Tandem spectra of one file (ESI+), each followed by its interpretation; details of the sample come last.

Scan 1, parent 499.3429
95.0868 27 C7H11+
105.0696 33 C8H9+
109.1018 27 C8H13+
111.0805 59 C7H11O+
119.0875 29
121.1033 27
123.1181 19 C9H15+
131.0864 22 C10H11+
133.1024 46 C10H13+
145.1016 23 C11H13+
147.1158 31
157.0995 21
159.1166 20 C12H15+
161.1344 62
171.1152 24
173.1327 100 C13H17+
175.1498 30 C13H19+
185.1320 41 C14H17+
187.1487 35 C14H19+
201.1669 50
203.1807 27 C15H23+
207.1736 30 C14H23O+
247.1704 27 C16H23O2+
393.3182 28 C28H41O+ (C3H6O4 lost)
435.3247 32 C30H43O2+ (CH2O2 + H2O lost)
453.3393 76 C30H45O3+ (CH2O2 lost)
481.3322 66 C31H45O4+ (H2O lost)
499.3401 23 precursor
What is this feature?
C31H47O5+; most likely C31H46O5 as [M+H]+. No structure assigned. Eluted at 230 s.

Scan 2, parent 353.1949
81.0699 3 C6H9+
83.0880 1
95.0859 9 C7H11+
96.0876 1
109.1014 4 C8H13+
113.0578 2 C4H10NaO2+
121.0994 1
129.0695 1
133.0835 1
151.1142 1
151.1495 4 C11H19+
157.1034 1
177.1678 1
178.1293 1
191.1829 1
211.1697 1
212.1709 1
233.1528 4
234.1990 1
239.1710 1
252.2371 1
292.1938 1
292.6891 1
293.1740 29 C15H26NaO4+ (C2H4O2 lost)
294.1766 2
295.1866 1
351.2142 11
353.1945 100 precursor
What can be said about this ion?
C17H30NaO6+; most likely C17H30O6 as [M+Na]+. No structure assigned. Eluted at 230 s.
Candidates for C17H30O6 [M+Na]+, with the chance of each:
(3,7-diacetyloxy-2,8-dimethylnonan-5-yl) acetate, CC(=O)OC(CC(OC(C)=O)C(C)C)CC(OC(C)=O)C(C)C (0.11)
2,2-bis(acetyloxymethyl)nonyl acetate, CCCCCCCC(COC(C)=O)(COC(C)=O)COC(C)=O (0.11)
none of these (0.78)

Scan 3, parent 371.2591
81.0700 7 C6H9+
105.0715 6
119.0853 15 C9H11+
121.1018 6 C9H13+
131.0843 9
133.1017 17 C10H13+
143.0884 9
145.1025 27 C11H13+
147.1173 37 C11H15+
157.0999 9
159.1192 9
161.1328 10 C12H17+
165.1254 7
169.0989 9
171.1179 9 C13H15+
183.1206 8
187.1461 7
197.1342 15 C15H17+ (C9H18O3 lost)
199.1492 19 C15H19+ (C9H16O3 lost)
211.1487 13 C16H19+ (C8H16O3 lost)
213.1673 8
307.2404 9
325.2538 100 C23H33O+ (CH2O2 lost)
326.2567 23
335.2389 15 C24H31O+ (2 H2O lost)
353.2495 26 C24H33O2+ (H2O lost)
354.2466 6
371.2599 62 precursor
Which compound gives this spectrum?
Ion formula C24H35O3+; adduct and structure open. Likely class: Steroids and steroid derivatives. Eluted at 215 s.

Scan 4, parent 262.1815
122.1040 8
135.0469 8
143.0888 6
145.0644 8 C10H9O+ (C6H15NO lost)
158.0617 7
173.0841 18 C11H11NO+•
174.0907 9 C11H12NO+ (C5H12O lost)
175.0939 12
176.0702 8 C10H10NO2+ (C6H14 lost)
214.1251 18
215.0637 11
217.0365 12
225.1475 7
229.1477 68 C15H19NO+•
244.1170 9
244.1702 48 C16H22NO+ (H2O lost)
245.1613 7
262.1807 100 precursor
Which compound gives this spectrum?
Ion formula C16H24NO2+; adduct and structure open. Eluted at 248 s.
Candidates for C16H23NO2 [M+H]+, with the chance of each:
Cc1c(C(O)C(C)C)cc2c(c1C)NC(=O)C2(C)C (0.05)
COc1ccc2c(c1)C1(C)CCN(C)C(C2)C1(C)O (0.03)
5-(1-hydroxybutyl)-3,3,6,7-tetramethyl-1H-indol-2-one, CCCC(O)c1cc2c(c(C)c1C)NC(=O)C2(C)C (0.03)
none of these (0.89)

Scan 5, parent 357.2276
79.0545 6 C6H7+
80.0564 5
81.0722 21
83.0894 7
85.1022 5 C6H13+
93.0703 29 C7H9+
95.0853 19 C7H11+
99.0801 5 C6H11O+
105.0435 8
107.0859 11 C8H11+
108.0867 9
109.1026 20 C8H13+
111.1189 12
117.0699 5 C9H9+
121.1003 31
135.1175 22 C10H15+
149.1344 6
151.1150 8
176.1201 4
177.1634 100 C13H21+ (C6H12O6 lost)
183.0829 5
235.2024 7
237.1887 18
238.1937 6
277.2090 5
297.2081 8 C17H29O4+ (C2H4O2 lost)
301.2505 6
355.1908 10
Which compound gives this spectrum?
C19H33O6+; most likely C19H32O6 as [M+H]+. No structure assigned. Eluted at 233 s.

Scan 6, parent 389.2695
105.0706 2
107.0855 3
119.0867 6 C9H11+
133.1019 4 C10H13+
145.1026 10 C11H13+
147.1177 15 C11H15+
157.1008 5 C12H13+
159.1164 4 C12H15+
161.1334 5 C12H17+
165.1300 3
169.1027 3
171.1161 3
197.1332 4
199.1511 7
211.1498 2
213.1645 8 C16H21+ (C8H16O4 lost)
229.1633 3
243.1403 4
307.2419 5 C23H31+ (CH6O4 lost)
325.2523 74 C23H33O+ (CH2O2 + H2O lost)
326.2569 9
327.2574 2
335.2354 8 C24H31O+ (3 H2O lost)
353.2484 29 C24H33O2+ (2 H2O lost)
354.2510 5
371.2585 100 C24H35O3+ (H2O lost)
372.2614 23
389.2647 2
Identity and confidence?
Ion formula C24H37O4+; adduct and structure open. Likely class: Steroids and steroid derivatives. Eluted at 217 s.

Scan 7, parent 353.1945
80.0602 2
81.0667 4
93.0695 2 C7H9+
95.0851 8 C7H11+
99.0802 3 C6H11O+
105.0678 1
109.1028 6
111.0812 3 C7H11O+
119.0572 1
135.1171 2 C10H15+
145.1061 1
149.1376 2
151.1151 1
151.1456 9
175.1497 1
219.0707 1
233.1477 1
235.1569 1
256.1024 1
292.2044 1
292.8326 1
293.1728 32 C15H26NaO4+ (C2H4O2 lost)
294.1697 2
310.1880 1
322.2188 1
335.2683 1
351.2125 11
353.1943 100 precursor
What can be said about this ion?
C17H30NaO6+; most likely C17H30O6 as [M+Na]+. No structure assigned. Eluted at 230 s.
Candidates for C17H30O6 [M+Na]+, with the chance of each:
(3,7-diacetyloxy-2,8-dimethylnonan-5-yl) acetate, CC(=O)OC(CC(OC(C)=O)C(C)C)CC(OC(C)=O)C(C)C (0.11)
2,2-bis(acetyloxymethyl)nonyl acetate, CCCCCCCC(COC(C)=O)(COC(C)=O)COC(C)=O (0.11)
none of these (0.78)

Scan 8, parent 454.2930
85.1021 1
98.9844 2
142.0261 2
155.0106 3
173.0209 1
198.0532 2
216.0636 6 C5H15NO6P+
239.2367 1
282.2794 10 C18H36NO+ (C3H9O6P lost)
283.2835 2
313.2736 100 C19H37O3+ (C2H8NO4P lost)
314.2769 15
315.2804 1
393.2405 6 C19H38O6P+ (C2H7NO lost)
394.2434 1
436.2817 5 C21H43NO6P+ (H2O lost)
437.2842 1
454.2903 8 precursor
What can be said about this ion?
[M+H]+ of LPE 16:0, C21H44NO7P (rule-based lipid annotation). Eluted at 253 s.

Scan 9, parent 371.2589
91.0537 6 C7H7+
95.0856 6 C7H11+
105.0703 18 C8H9+
119.0860 10 C9H11+
131.0846 7
143.0851 8 C11H11+
145.1024 22 C11H13+
146.1048 8
147.1168 41 C11H15+
157.1021 11 C12H13+
159.1184 12 C12H15+
161.1324 6 C12H17+
170.1032 5
171.1194 8
183.1183 6 C14H15+ (C10H20O3 lost)
197.1333 8 C15H17+ (C9H18O3 lost)
199.1483 16 C15H19+ (C9H16O3 lost)
211.1500 7 C16H19+ (C8H16O3 lost)
213.1629 14 C16H21+ (C8H14O3 lost)
229.1596 6 C16H21O+ (C8H14O2 lost)
243.1355 5
307.2438 14 C23H31+ (CH2O2 + H2O lost)
325.2525 100 C23H33O+ (CH2O2 lost)
326.2586 12
335.2374 16 C24H31O+ (2 H2O lost)
353.2480 32 C24H33O2+ (H2O lost)
354.2435 7
371.2574 58 precursor
Which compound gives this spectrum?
Ion formula C24H35O3+; adduct and structure open. Likely class: Steroids and steroid derivatives. Eluted at 216 s.

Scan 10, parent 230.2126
123.1183 2 C9H15+ (C4H13NO2 lost)
137.0552 1
181.0921 1
184.2100 3
201.1998 1
202.2185 36 C12H28NO+ (CO lost)
203.2218 3
204.2297 1
212.1576 1
212.2012 17 C13H26NO+ (H2O lost)
214.2039 1
230.2128 100 precursor
What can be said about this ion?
C13H28NO2+; most likely C13H27NO2 as [M+H]+. No structure assigned. Eluted at 219 s.

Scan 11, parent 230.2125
85.0994 1
119.8613 1
158.1891 1
184.2036 3
200.2023 1
202.1678 1
202.2172 35 C12H28NO+ (CO lost)
203.2202 4
212.2026 12 C13H26NO+ (H2O lost)
213.2074 1
230.2123 100 precursor
What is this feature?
C13H28NO2+; most likely C13H27NO2 as [M+H]+. No structure assigned. Eluted at 218 s.

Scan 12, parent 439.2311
79.0547 6 C6H7+
81.0716 2
83.0851 5 C6H11+
93.0708 4 C7H9+
95.0857 4 C7H11+
105.0721 2
107.0843 8
108.0907 3
109.1031 3
121.1006 8 C9H13+
123.1150 2
136.1225 2
139.1148 2
150.1379 2
177.1633 25 C13H21+
178.1707 2
195.1727 2 C11H24NaO+
209.1208 2
261.2211 2
299.2575 2 C18H35O3+ (C3HNaO5 lost)
317.2179 2
319.1939 4
377.2270 2
379.2072 34 C19H32NaO6+ (C2H4O2 lost)
380.2104 7
424.3382 2
437.2512 17
439.2305 100 precursor
Annotation?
C21H36NaO8+; most likely C21H36O8 as [M+Na]+. No structure assigned. Likely class: Carboxylic acids and derivatives. Eluted at 245 s.

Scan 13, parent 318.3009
77.0426 2
79.0547 2 C6H7+
81.0379 3
83.0467 2
88.0754 5 C4H10NO+
95.0846 4 C7H11+
97.0667 3
97.1040 2
102.0932 6
105.0387 2
109.0644 5 C7H9O+
109.1004 3 C8H13+
113.0606 4 C6H9O2+
119.0880 3
137.1294 2
146.0937 2
150.1352 2
157.0958 3
165.1350 2
175.1449 4
199.1817 2
225.1889 3
256.2644 23 C16H34NO+ (C2H6O2 lost)
257.2734 2
258.2337 2
300.2905 2 C18H38NO2+ (H2O lost)
316.2575 2
318.2999 100 precursor
Identity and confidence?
Ion formula C18H40NO3+; adduct and structure open. Eluted at 228 s.

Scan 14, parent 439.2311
79.0550 3 C6H7+
83.0104 2 C2H4NaO2+
93.0710 1 C7H9+
95.0845 2
97.0664 1
101.0192 1
107.0868 5 C8H11+
121.1020 12 C9H13+
135.1160 4 C10H15+
149.1328 1 C11H17+
177.1644 15 C13H21+
178.1624 1
187.1464 1
221.1941 1
233.1684 1
237.1853 2 C15H25O2+
259.1703 1
261.2249 1
273.0798 1
299.2633 1
319.1866 3 C17H28NaO4+ (C4H8O4 lost)
377.2271 5
378.2415 2
379.2092 22 C19H32NaO6+ (C2H4O2 lost)
380.2183 5
437.2469 12
437.2954 2
439.2303 100 precursor
What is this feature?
C21H36NaO8+; most likely C21H36O8 as [M+Na]+. No structure assigned. Likely class: Carboxylic acids and derivatives. Eluted at 247 s.

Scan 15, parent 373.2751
79.0541 18 C6H7+
81.0716 16
95.0854 29 C7H11+
115.0514 20
118.1002 12
129.0555 35 C6H9O3+
131.0855 29 C10H11+
133.0990 25
137.0988 15
143.0877 16
145.1016 28 C11H13+
147.1171 19 C11H15+
149.1351 20
152.1131 12
161.1343 34
185.1312 17
215.1798 37 C16H23+ (C8H14O3 lost)
223.1511 15
245.1531 20 C16H21O2+ (C8H16O lost)
309.2583 78 C23H33+ (CH2O2 + H2O lost)
319.2430 40 C24H31+ (3 H2O lost)
327.2717 22
328.2739 17
337.2561 42
338.2571 20
355.2626 100 C24H35O2+ (H2O lost)
356.2708 22 C24H36O2+•
373.2800 29
What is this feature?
Ion formula C24H37O3+; adduct and structure open. Likely class: Steroids and steroid derivatives. Eluted at 211 s.

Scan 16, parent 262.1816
117.0683 1
133.0533 1
144.0803 1
151.1114 1
155.0730 1
158.0720 1
159.0685 1
160.0760 1
161.1335 1
173.0847 2
184.0809 1
186.0911 2
186.1275 1
188.1084 4 C12H14NO+ (C4H10O lost)
199.1099 1
201.1179 2
204.1408 1
214.1228 7 C14H16NO+ (C2H8O lost)
215.1335 1
228.1367 1
229.0586 1
229.1471 21 C15H19NO+•
230.1502 4
232.1368 1
236.8488 1
244.1707 47 C16H22NO+ (H2O lost)
245.1722 5
262.1809 100 precursor
Which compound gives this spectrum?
C16H24NO2+; most likely C16H23NO2 as [M+H]+. No structure assigned. Eluted at 246 s.

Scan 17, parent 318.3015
79.0504 2
85.1028 2
88.0754 7 C4H10NO+
97.0964 2
98.9814 2
102.0919 5 C5H12NO+
106.0847 2
109.0302 2
109.0640 2 C7H9O+
109.1001 2
121.1045 5
129.0671 3
133.1045 2
172.1412 2
187.0871 3
199.1468 2
203.1777 2
209.0749 2
245.2256 2
256.2646 32 C16H34NO+ (C2H6O2 lost)
257.2663 7
263.2441 2
280.2383 4
285.2755 2
299.2415 2
303.1866 2
316.2787 2
318.2997 100 precursor
What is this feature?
Ion formula C18H40NO3+; adduct and structure open. Eluted at 225 s.

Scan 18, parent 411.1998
79.0550 2 C6H7+
83.0110 1 C2H4NaO2+
91.0554 2 C7H7+
93.0713 2 C7H9+
107.0856 4 C8H11+
109.0996 1
111.0802 1 C7H11O+
121.1002 2
122.0713 1
145.1032 1
149.1330 17 C11H17+
150.1369 2
175.1504 1
231.1352 1 C13H20NaO2+ (C6H12O6 lost)
240.2339 1
271.2269 3 C16H31O3+ (C3HNaO5 lost)
289.1848 1
291.1571 4 C15H24NaO4+ (C4H8O4 lost)
291.1941 1
329.1972 2 C17H29O6+ (C2H3NaO2 lost)
349.1648 1
349.2008 3 C18H30NaO5+ (CH2O3 lost)
351.1772 19 C17H28NaO6+ (C2H4O2 lost)
352.1837 5
353.1986 1 C19H29O6+ (H3NaO2 lost)
405.1600 2
409.2210 9
411.1997 100 precursor
Identity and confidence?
C19H32NaO8+; most likely C19H32O8 as [M+Na]+. No structure assigned. Eluted at 210 s.

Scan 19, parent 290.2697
86.0602 1
88.0762 9 C4H10NO+
104.0720 1
118.0861 5 C5H12NO2+ (C11H24O lost)
122.0825 3 C4H12NO3+ (C12H24 lost)
212.1387 1
242.2484 31 C15H32NO+ (CH4O2 lost)
243.2503 3
271.9850 1
272.2596 1
273.2613 1
290.2689 100 precursor
What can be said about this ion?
Tentative composition C16H36NO3+. Eluted at 232 s.
Candidates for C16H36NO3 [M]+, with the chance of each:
dodecyl-hydroxy-bis(2-hydroxyethyl)azanium, CCCCCCCCCCCC[N+](O)(CCO)CCO (0.43)
none of these (0.57)

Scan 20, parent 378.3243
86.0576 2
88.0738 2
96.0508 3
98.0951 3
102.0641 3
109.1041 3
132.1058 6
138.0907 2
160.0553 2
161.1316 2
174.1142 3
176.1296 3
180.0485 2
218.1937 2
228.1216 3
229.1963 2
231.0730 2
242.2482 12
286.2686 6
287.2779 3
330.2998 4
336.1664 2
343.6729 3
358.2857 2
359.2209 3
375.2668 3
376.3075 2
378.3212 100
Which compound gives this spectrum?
Unknown. Eluted at 229 s.

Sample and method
Sample origin: Homo sapiens
MS platform: maXis
Study design: Fecal samples from American Gut participants were profiled by untargeted LC-MS/MS to demonstrate feature-based molecular networking. Participants are grouped by how many types of plants they eat per week, and other lifestyle factors are recorded.
Preparation in this study: Fecal extracts analysed by untargeted LC-MS/MS on a Bruker maXis qTOF mass spectrometer.
Sample: plant types per week: fewer than 5; material: feces; method: maXis qTOF LC-MS/MS
Title: Feature-Based Molecular Networking Workshop - American Gut subset with metadata for plant consumption
